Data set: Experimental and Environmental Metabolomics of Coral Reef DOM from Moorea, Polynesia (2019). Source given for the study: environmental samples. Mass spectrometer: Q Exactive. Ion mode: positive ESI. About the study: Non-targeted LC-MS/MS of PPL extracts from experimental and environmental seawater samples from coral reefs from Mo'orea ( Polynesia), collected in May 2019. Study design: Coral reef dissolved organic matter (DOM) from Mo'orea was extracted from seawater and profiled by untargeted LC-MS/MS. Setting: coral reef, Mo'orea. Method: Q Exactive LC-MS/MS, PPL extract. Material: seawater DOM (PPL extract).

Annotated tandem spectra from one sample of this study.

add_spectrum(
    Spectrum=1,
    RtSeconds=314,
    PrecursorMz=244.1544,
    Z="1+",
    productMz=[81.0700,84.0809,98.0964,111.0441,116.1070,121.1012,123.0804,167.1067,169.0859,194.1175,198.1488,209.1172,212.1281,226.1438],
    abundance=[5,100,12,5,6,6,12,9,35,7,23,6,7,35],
    ion=["C6H9+","C5H10N+","C6H12N+","C6H7O2+","C6H14NO+","C9H13+","C8H11O+","C10H15O2+","C9H13O3+","C11H16NO2+","C11H20NO2+","C12H17O3+","C11H18NO3+","C12H20NO3+"]
)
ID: Composition C12H22NO4+; not identified further. Confidence 1.00.

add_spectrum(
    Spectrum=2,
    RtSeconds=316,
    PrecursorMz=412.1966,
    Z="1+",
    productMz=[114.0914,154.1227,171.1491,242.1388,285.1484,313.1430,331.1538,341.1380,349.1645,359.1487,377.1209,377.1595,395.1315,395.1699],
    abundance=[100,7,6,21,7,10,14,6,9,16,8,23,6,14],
    ion=["","C9H16NO+","","C12H20NO4+","C18H21O3+","C19H21O4+","C19H23O5+","C20H21O5+","C19H25O6+","C20H23O6+","","C20H25O7+","","C20H27O8+"]
)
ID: Composition C20H30NO8+; not identified further. Confidence 1.00.

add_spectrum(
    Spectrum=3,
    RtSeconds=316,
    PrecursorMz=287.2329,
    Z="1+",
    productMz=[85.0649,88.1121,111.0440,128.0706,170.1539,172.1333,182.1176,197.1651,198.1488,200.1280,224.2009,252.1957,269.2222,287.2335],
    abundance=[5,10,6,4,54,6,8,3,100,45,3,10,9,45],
    ion=["C5H9O+","C5H14N+","C6H7O2+","C6H10NO2+","C10H20NO+","C9H18NO2+","","","C11H20NO2+","C10H18NO3+","","C15H26NO2+","C15H29N2O2+","precursor"]
)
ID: Ion C15H31N2O3+, likely [M+H]+ of C15H30N2O3; structure open. Confidence 0.99.

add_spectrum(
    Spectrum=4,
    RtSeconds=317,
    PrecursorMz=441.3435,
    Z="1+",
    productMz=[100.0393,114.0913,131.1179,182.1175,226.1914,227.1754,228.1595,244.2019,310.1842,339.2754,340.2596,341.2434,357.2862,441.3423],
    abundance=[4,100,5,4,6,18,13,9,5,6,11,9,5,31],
    ion=["C4H6NO2+","C6H12NO+","C6H15N2O+","C10H16NO2+","C12H24N3O+","C12H23N2O2+","C12H22NO3+","C12H26N3O2+","","C18H35N4O2+","C18H34N3O3+","C18H33N2O4+","C18H37N4O3+","precursor"]
)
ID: Tentative composition C23H45N4O4+. Confidence 0.68.

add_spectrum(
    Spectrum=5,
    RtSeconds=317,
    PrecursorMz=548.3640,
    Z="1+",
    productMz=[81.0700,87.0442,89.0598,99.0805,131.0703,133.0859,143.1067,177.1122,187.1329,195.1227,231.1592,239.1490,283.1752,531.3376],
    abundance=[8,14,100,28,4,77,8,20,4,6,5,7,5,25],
    ion=["C6H9+","C4H7O2+","C4H9O2+","C6H11O+","C6H11O3+","C6H13O3+","C8H15O2+","C8H17O4+","","C8H19O5+","C12H23O4+","C10H23O6+","C12H27O7+","C24H51O12+"]
)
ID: Ion C24H54NO12+, likely [M+NH4]+ of C24H50O12; structure open. Likely class: Organooxygen compounds. Confidence 0.99.

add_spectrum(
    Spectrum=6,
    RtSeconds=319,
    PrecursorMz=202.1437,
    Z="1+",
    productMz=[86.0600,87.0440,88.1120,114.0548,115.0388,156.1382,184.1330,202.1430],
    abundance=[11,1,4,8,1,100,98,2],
    ion=["C4H8NO+","","","C5H8NO2+","","C9H18NO+","C10H18NO2+","precursor"]
)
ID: Ion C10H20NO3+, likely [M+H]+ of C10H19NO3; structure open. Likely class: Fatty Acyls. Confidence 0.99.
Structure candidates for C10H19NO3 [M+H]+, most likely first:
  5-oxo-5-(pentylamino)pentanoic acid, CCCCCNC(=O)CCCC(=O)O (0.07)
  5-(3-methylbutylamino)-5-oxopentanoic acid, CC(C)CCNC(=O)CCCC(=O)O (0.04)
  something else (0.89)

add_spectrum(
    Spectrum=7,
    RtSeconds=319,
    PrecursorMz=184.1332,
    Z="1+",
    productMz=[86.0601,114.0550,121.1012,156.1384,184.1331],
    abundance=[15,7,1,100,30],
    ion=["C4H8NO+","C5H8NO2+","","C9H18NO+","precursor"]
)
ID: Composition C10H18NO2+; not identified further. Confidence 1.00.

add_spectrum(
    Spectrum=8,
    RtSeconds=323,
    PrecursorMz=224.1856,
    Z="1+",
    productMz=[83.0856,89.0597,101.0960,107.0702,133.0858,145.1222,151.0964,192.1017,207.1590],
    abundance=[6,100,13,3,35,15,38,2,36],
    ion=["C6H11+","C4H9O2+","C6H13O+","","","C8H17O2+","C6H15O4+","","C10H23O4+"]
)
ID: Triethylene glycol monobutyl ether, CCCCOCCOCCOCCO; C10H22O4, [M+NH4]+. No standard was run. Likely class: Organooxygen compounds. Confidence 0.96.
Structure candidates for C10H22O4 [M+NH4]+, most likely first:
  Triethylene glycol monobutyl ether, CCCCOCCOCCOCCO (0.96)
  something else (0.04)

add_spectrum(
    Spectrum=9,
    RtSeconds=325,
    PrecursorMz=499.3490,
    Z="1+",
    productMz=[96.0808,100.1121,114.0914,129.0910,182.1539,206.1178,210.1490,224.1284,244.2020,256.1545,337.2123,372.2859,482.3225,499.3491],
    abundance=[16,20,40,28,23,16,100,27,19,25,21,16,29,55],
    ion=["C6H10N+","C6H14N+","C6H12NO+","C7H13O2+","C11H20NO+","C12H16NO2+","C12H20NO2+","C12H18NO3+","C12H26N3O2+","C13H22NO4+","C18H29N2O4+","C19H38N3O4+","C25H44N3O6+","precursor"]
)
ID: Ion C25H47N4O6+, likely [M+H]+ of C25H46N4O6; structure open. Likely class: Fatty Acyls. Confidence 1.00.

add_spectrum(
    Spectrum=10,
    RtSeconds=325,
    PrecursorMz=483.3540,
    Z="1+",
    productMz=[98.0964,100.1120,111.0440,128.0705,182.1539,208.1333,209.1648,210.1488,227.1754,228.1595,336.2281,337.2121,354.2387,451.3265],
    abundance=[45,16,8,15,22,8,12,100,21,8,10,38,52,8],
    ion=["C6H12N+","C6H14N+","C6H7O2+","C6H10NO2+","C11H20NO+","C12H18NO2+","C12H21N2O+","C12H20NO2+","C12H23N2O2+","C12H22NO3+","C18H30N3O3+","C18H29N2O4+","C18H32N3O4+",""]
)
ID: Ion C25H47N4O5+, likely [M+H]+ of C25H46N4O5; structure open. Confidence 0.88.

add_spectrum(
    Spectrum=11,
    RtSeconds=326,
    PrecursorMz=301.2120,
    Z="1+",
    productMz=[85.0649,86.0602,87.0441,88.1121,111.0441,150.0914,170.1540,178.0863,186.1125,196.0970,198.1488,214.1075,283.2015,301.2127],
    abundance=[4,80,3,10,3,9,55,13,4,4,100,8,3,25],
    ion=["","C4H8NO+","","C5H14N+","","C9H12NO+","C10H20NO+","","","","C11H20NO2+","C10H16NO4+","","precursor"]
)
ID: Ion C15H29N2O4+, likely [M+H]+ of C15H28N2O4; structure open. Likely class: Carboxylic acids and derivatives. Confidence 1.00.
Structure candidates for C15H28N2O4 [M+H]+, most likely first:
  CCCCCNC(=O)CCCCC(=O)NCCCC(=O)O (in silico) (0.13)
  something else (0.87)

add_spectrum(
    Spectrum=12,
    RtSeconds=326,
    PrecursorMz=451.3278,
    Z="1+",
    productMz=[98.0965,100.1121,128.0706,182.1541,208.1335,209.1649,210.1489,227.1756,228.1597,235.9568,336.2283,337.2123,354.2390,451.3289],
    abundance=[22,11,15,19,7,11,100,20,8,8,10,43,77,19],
    ion=["C6H12N+","C6H14N+","C6H10NO2+","C11H20NO+","C12H18NO2+","C12H21N2O+","C12H20NO2+","C12H23N2O2+","C12H22NO3+","","C18H30N3O3+","C18H29N2O4+","C18H32N3O4+","precursor"]
)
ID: Composition C24H43N4O4+; not identified further. Likely class: Lactams. Confidence 0.98.

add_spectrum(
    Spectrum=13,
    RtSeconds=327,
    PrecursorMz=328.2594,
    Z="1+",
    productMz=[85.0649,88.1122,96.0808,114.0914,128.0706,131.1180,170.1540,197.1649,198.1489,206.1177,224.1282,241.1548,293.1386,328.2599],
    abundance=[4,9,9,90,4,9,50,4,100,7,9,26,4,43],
    ion=["","C5H14N+","C6H10N+","C6H12NO+","C6H10NO2+","C6H15N2O+","C10H20NO+","","C11H20NO2+","","","C12H21N2O3+","","precursor"]
)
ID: Ion C17H34N3O3+, likely [M+H]+ of C17H33N3O3; structure open. Confidence 0.94.

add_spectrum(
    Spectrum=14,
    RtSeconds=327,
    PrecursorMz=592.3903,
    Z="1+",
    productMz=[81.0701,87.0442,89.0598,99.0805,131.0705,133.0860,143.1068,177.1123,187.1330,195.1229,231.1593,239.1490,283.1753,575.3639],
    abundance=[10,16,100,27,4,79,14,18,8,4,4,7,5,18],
    ion=["C6H9+","C4H7O2+","C4H9O2+","C6H11O+","C6H11O3+","C6H13O3+","C8H15O2+","C8H17O4+","C10H19O3+","","C12H23O4+","C10H23O6+","C12H27O7+","C26H55O13+"]
)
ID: Ion C26H58NO13+, likely [M+NH4]+ of C26H54O13; structure open. Likely class: Organooxygen compounds. Confidence 0.99.

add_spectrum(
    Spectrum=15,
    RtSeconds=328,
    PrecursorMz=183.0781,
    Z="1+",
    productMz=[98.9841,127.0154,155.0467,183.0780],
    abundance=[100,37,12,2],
    ion=["H4O4P+","C2H8O4P+","C4H12O4P+","precursor"]
)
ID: Triethyl phosphate, CCOP(=O)(OCC)OCC; C6H15O4P, [M+H]+. No standard was run. Likely class: Organic phosphoric acids and derivatives. Confidence 0.98.
Structure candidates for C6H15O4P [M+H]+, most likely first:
  Triethyl phosphate, CCOP(=O)(OCC)OCC (0.98)
  something else (0.02)

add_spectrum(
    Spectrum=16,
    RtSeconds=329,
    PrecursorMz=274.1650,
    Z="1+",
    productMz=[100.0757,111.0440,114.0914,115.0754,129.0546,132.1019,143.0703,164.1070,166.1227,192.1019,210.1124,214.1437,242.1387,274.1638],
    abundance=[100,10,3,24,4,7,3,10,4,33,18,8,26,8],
    ion=["C5H10NO+","C6H7O2+","","C6H11O2+","C6H9O3+","C6H14NO2+","","C10H14NO+","","C11H14NO2+","C11H16NO3+","C11H20NO3+","C12H20NO4+","precursor"]
)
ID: Composition C13H24NO5+; not identified further. Likely class: Fatty Acyls. Confidence 1.00.

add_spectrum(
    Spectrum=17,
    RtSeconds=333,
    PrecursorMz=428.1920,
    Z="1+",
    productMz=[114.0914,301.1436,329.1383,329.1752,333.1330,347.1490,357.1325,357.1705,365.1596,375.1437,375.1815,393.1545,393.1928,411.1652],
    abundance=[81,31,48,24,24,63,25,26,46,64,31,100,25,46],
    ion=["","C18H21O4+","C19H21O5+","","C18H21O6+","C19H23O6+","C20H21O6+","","C19H25O7+","C20H23O7+","","C20H25O8+","","C20H27O9+"]
)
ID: Composition C20H30NO9+; not identified further. Confidence 1.00.

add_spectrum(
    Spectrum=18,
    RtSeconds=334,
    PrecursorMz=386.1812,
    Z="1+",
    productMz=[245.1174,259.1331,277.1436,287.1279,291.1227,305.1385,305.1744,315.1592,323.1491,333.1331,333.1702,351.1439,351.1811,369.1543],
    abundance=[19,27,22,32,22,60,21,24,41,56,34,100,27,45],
    ion=["C15H17O3+","C16H19O3+","C16H21O4+","C17H19O4+","C16H19O5+","C17H21O5+","","","C17H23O6+","C18H21O6+","","C18H23O7+","","C18H25O8+"]
)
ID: Ion C18H28NO8+, likely [M+NH4]+ of C18H24O8; structure open. Confidence 0.98.

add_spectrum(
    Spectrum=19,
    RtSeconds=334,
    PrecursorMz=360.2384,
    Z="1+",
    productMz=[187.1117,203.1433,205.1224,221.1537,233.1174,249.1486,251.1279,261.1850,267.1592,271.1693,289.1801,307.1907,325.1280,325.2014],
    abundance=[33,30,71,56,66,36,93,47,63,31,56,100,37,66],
    ion=["C13H15O+","","","","","C15H21O3+","","C17H25O2+","C15H23O4+","C18H23O2+","C18H25O3+","C18H27O4+","","C18H29O5+"]
)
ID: Ion C18H34NO6+, likely [M+NH4]+ of C18H30O6; structure open. Confidence 0.99.

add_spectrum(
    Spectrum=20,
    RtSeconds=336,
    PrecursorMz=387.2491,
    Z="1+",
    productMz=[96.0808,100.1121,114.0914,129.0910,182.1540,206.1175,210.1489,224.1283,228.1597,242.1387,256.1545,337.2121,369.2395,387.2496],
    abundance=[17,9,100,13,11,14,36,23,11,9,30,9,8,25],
    ion=["C6H10N+","C6H14N+","C6H12NO+","C7H13O2+","C11H20NO+","C12H16NO2+","C12H20NO2+","C12H18NO3+","C12H22NO3+","C12H20NO4+","C13H22NO4+","C18H29N2O4+","C19H33N2O5+","precursor"]
)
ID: Ion C19H35N2O6+, likely [M+H]+ of C19H34N2O6; structure open. Confidence 1.00.

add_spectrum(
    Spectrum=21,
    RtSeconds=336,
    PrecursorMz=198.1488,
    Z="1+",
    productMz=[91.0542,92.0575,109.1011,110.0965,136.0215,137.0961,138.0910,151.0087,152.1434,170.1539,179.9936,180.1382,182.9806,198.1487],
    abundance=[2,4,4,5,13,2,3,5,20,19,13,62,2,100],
    ion=["","","C8H13+","C7H12N+","","","C8H12NO+","","C10H18N+","C10H20NO+","","C11H18NO+","","precursor"]
)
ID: Composition C11H20NO2+; not identified further. Confidence 1.00.

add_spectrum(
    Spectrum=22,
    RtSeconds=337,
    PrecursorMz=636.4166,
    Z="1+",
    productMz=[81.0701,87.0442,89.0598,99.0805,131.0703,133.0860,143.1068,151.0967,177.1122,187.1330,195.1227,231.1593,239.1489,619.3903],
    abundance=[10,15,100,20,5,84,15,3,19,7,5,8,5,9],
    ion=["C6H9+","C4H7O2+","C4H9O2+","C6H11O+","C6H11O3+","C6H13O3+","C8H15O2+","","C8H17O4+","C10H19O3+","C8H19O5+","C12H23O4+","C10H23O6+","C28H59O14+"]
)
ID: Ion C28H62NO14+, likely [M+NH4]+ of C28H58O14; structure open. Confidence 0.99.

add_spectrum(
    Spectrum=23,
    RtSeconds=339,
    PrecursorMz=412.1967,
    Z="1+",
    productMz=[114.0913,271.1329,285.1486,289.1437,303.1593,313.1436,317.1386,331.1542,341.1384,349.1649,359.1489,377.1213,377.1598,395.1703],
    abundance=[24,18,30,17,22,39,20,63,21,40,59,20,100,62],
    ion=["","C17H19O3+","C18H21O3+","C17H21O4+","C18H23O4+","C19H21O4+","C18H21O5+","C19H23O5+","C20H21O5+","C19H25O6+","C20H23O6+","","C20H25O7+","C20H27O8+"]
)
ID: Composition C20H30NO8+; not identified further. Confidence 1.00.

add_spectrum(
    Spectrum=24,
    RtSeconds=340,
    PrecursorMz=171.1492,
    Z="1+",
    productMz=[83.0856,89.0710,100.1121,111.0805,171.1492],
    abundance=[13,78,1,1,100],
    ion=["C6H11+","C3H9N2O+","","","precursor"]
)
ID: Ion C9H19N2O+, likely [M+H]+ of C9H18N2O; structure open. Confidence 0.94.
Structure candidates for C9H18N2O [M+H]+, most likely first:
  2-amino-N-cyclohexylpropanamide, CC(N)C(=O)NC1CCCCC1 (0.08)
  2-(methylamino)-N-(1-methylcyclopentyl)acetamide, CNCC(=O)NC1(C)CCCC1 (0.04)
  1-Cyclohexyl-3-ethylurea, CCNC(=O)NC1CCCCC1 (0.04)
  something else (0.84)

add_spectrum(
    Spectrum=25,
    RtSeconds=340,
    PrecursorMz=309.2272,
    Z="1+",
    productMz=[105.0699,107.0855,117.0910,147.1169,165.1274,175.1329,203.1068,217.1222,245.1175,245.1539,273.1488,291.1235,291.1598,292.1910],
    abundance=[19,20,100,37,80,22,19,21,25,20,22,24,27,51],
    ion=["C8H9+","C8H11+","C6H13O2+","C11H15+","C11H17O+","C9H19O3+","","","","","","","",""]
)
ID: Ion C15H33O6+, likely [M+H]+ of C15H32O6; structure open. Likely class: Organooxygen compounds. Confidence 0.98.

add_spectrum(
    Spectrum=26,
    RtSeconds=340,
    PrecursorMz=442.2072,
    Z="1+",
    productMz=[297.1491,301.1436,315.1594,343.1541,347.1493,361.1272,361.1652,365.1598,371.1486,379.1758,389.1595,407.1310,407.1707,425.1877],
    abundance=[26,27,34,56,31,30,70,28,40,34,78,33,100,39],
    ion=["C19H21O3+","C18H21O4+","C19H23O4+","C20H23O5+","C19H23O6+","","C20H25O6+","C19H25O7+","C21H23O6+","C20H27O7+","C21H25O7+","","C21H27O8+",""]
)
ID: Composition C21H32NO9+; not identified further. Confidence 1.00.

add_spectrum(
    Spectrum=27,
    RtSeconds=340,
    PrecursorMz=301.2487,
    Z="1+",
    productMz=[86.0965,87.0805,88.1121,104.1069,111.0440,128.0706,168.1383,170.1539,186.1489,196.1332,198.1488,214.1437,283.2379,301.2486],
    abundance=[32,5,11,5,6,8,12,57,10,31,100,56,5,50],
    ion=["C5H12N+","C5H11O+","C5H14N+","C5H14NO+","C6H7O2+","C6H10NO2+","C10H18NO+","C10H20NO+","C10H20NO2+","","C11H20NO2+","C11H20NO3+","C16H31N2O2+","precursor"]
)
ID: Ion C16H33N2O3+, likely [M+H]+ of C16H32N2O3; structure open. Likely class: Fatty Acyls. Confidence 0.99.
Structure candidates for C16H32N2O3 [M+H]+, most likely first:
  CCCCCNC(=O)CCCCC(=O)NCCCCCO (in silico) (0.18)
  something else (0.82)

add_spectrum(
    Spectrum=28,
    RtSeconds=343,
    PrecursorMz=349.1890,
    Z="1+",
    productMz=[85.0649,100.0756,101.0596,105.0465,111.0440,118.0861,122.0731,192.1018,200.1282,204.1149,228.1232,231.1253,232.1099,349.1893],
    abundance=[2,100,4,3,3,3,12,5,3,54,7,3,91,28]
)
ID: Unassigned.

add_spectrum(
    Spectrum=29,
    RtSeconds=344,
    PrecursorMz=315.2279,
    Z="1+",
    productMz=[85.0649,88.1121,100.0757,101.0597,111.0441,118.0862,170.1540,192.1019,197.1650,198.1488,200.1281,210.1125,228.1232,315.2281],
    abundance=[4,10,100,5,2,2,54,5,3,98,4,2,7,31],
    ion=["","C5H14N+","C5H10NO+","C5H9O2+","","","C10H20NO+","","","C11H20NO2+","","","C11H18NO4+","precursor"]
)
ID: Ion C16H31N2O4+, likely [M+H]+ of C16H30N2O4; structure open. Confidence 0.98.
Structure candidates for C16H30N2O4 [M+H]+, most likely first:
  CCCCCNC(=O)CCCCC(=O)NCCCCC(=O)O (in silico) (0.11)
  something else (0.89)

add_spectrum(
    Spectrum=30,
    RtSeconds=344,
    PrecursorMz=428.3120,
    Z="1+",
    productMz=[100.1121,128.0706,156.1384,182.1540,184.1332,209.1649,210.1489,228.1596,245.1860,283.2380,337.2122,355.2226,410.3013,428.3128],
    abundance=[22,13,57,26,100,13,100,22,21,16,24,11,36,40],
    ion=["C6H14N+","C6H10NO2+","C9H18NO+","C11H20NO+","C10H18NO2+","C12H21N2O+","C12H20NO2+","C12H22NO3+","C12H25N2O3+","C16H31N2O2+","","C18H31N2O5+","C22H40N3O4+","precursor"]
)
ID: Ion C22H42N3O5+, likely [M+H]+ of C22H41N3O5; structure open. Confidence 0.89.

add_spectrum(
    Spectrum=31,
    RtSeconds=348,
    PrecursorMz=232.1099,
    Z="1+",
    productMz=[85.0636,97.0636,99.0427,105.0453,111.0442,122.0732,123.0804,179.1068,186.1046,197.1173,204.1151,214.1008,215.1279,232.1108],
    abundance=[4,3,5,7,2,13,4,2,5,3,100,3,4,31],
    ion=["","","","","","C5H13ClN+","","","C10H17ClN+","","C10H19ClNO+","","","precursor"]
)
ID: Composition C11H19ClNO2+; not identified further. Confidence 0.91.

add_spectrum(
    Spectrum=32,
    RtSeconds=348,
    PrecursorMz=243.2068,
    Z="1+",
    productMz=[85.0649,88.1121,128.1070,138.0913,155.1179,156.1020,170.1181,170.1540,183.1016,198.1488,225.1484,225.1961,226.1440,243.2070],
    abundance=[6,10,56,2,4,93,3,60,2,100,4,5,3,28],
    ion=["C5H9O+","C5H14N+","C7H14NO+","","C8H15N2O+","C8H14NO2+","","C10H20NO+","","C11H20NO2+","","C13H25N2O+","","precursor"]
)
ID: Ion C13H27N2O2+, likely [M+H]+ of C13H26N2O2; structure open. Likely class: Fatty Acyls. Confidence 0.98.

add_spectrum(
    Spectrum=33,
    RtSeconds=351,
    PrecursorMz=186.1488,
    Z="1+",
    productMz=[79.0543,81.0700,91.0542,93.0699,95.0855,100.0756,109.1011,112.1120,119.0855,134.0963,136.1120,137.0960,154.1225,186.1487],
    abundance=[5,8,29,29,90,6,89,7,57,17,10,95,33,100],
    ion=["C6H7+","C6H9+","C7H7+","C7H9+","C7H11+","","C8H13+","C7H14N+","C9H11+","","C9H14N+","C9H13O+","C9H16NO+","precursor"]
)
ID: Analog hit: gabapentin | NCC1(CC(=O)O)CCCCC1 | [M+H]+ | delta +14.0157 | +CH2. Ion C10H20NO2+, neutral C10H19NO2. The formula is firmer than the structure.
